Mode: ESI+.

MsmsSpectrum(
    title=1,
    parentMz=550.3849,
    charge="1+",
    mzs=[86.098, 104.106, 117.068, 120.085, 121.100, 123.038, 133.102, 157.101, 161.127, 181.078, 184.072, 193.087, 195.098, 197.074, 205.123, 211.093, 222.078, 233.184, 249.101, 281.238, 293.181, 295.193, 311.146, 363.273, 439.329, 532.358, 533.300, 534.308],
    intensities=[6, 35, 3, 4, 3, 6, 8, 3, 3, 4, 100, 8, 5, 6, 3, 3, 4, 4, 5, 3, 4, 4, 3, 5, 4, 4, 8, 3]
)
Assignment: [M+H]+ of LPC 20:1, C28H56NO7P (rule-based lipid annotation). tR 7.5 min.
Annotated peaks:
- m/z 104.106 C5H14NO+
- m/z 133.102 C10H13+
- m/z 184.072 C5H15NO4P+

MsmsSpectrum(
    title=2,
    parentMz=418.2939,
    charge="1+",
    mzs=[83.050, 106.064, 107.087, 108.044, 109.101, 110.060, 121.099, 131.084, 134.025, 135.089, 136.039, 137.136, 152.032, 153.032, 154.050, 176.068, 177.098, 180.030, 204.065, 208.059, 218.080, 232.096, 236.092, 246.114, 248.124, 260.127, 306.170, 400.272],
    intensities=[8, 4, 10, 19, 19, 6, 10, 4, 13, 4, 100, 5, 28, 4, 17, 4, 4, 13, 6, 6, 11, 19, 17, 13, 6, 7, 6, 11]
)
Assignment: C25H40NO4+; most likely C25H39NO4 as [M+H]+. No structure assigned. Likely class: Benzene and substituted derivatives. tR 8.8 min.
Annotated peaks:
- m/z 83.050 C5H7O+
- m/z 106.064 C7H8N+
- m/z 108.044 C6H6NO+
- m/z 109.101 C8H13+
- m/z 110.060 C6H8NO+
- m/z 136.039 C7H6NO2+
- m/z 154.050 C7H8NO3+
- m/z 204.065 C11H10NO3+
- m/z 208.059 C10H10NO4+
- m/z 218.080 C12H12NO3+
- m/z 232.096 C13H14NO3+ (C12H26O lost)
- m/z 236.092 C12H14NO4+ (C13H26 lost)
- m/z 260.127 C15H18NO3+ (C10H22O lost)
- m/z 306.170 C17H24NO4+ (C8H16 lost)

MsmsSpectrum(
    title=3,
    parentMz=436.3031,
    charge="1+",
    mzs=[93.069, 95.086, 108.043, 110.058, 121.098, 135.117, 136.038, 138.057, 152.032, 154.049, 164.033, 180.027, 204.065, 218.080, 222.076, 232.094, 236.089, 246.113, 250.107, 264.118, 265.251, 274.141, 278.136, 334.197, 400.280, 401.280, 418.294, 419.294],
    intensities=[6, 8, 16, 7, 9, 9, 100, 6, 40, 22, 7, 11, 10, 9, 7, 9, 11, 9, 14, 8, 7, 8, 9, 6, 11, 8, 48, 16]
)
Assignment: C25H42NO5+; most likely C25H41NO5 as [M+H]+. No structure assigned. Likely class: Benzene and substituted derivatives. tR 7.5 min.
Candidates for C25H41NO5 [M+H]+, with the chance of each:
- 0.21 CCCCCCC(O)CCCCCCCCCCC(=O)Nc1ccc(O)c(C(=O)O)c1 (in silico)
- 0.79 other
Annotated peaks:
- m/z 93.069 C7H9+
- m/z 95.086 C7H11+
- m/z 135.117 C10H15+
- m/z 136.038 C7H6NO2+
- m/z 154.049 C7H8NO3+
- m/z 164.033 C8H6NO3+
- m/z 204.065 C11H10NO3+
- m/z 218.080 C12H12NO3+
- m/z 222.076 C11H12NO4+
- m/z 250.107 C13H16NO4+ (C12H26O lost)
- m/z 265.251 C18H33O+ (C7H9NO4 lost)
- m/z 278.136 C15H20NO4+ (C10H22O lost)
- m/z 418.294 C25H40NO4+ (H2O lost)

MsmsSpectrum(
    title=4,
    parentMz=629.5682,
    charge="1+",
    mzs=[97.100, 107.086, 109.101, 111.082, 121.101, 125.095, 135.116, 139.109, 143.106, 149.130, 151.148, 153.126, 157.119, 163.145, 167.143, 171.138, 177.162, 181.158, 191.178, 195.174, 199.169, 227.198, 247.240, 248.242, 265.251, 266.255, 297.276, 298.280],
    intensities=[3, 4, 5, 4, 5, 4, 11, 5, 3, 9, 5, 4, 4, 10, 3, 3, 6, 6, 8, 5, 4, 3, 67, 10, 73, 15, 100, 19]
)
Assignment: The ion is C38H77O6+. Likely class: Fatty Acyls. tR 8.6 min.
Annotated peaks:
- m/z 109.101 C8H13+
- m/z 121.101 C9H13+
- m/z 135.116 C10H15+
- m/z 151.148 C11H19+
- m/z 177.162 C13H21+
- m/z 181.158 C12H21O+
- m/z 191.178 C14H23+
- m/z 195.174 C13H23O+
- m/z 247.240 C18H31+
- m/z 265.251 C18H33O+
- m/z 297.276 C19H37O2+

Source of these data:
Listed for the study as a whole: Homo sapiens, Bacteria
Acquired on: Orbitrap Fusion
Study design: Fecal samples from patients with ulcerative colitis of varying endoscopic severity were profiled by metabolomics and TMT metaproteomics. The design compares severity groups (UC 1 to 5) based on clinical endoscopic scores.
Preparation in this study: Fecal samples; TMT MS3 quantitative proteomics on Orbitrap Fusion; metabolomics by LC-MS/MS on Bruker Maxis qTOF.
Title: UC Severity Multiomics MSV000082094
